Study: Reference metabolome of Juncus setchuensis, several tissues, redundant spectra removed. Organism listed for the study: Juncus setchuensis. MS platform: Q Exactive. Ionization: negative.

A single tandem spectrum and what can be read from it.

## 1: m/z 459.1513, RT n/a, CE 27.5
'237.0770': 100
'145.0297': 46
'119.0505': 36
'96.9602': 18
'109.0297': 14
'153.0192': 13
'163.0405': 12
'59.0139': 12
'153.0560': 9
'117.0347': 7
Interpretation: Composition C20H27O12-; not identified further. Confidence 1.00.
Annotated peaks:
  237.0770 = C12H13O5-
  163.0405 = C9H7O3-
  153.0560 = C8H9O3-
  153.0192 = C7H5O4-
  145.0297 = C9H5O2-
  119.0505 = C8H7O-
  117.0347 = C8H5O-
  109.0297 = C6H5O2-
  59.0139 = C2H3O2-
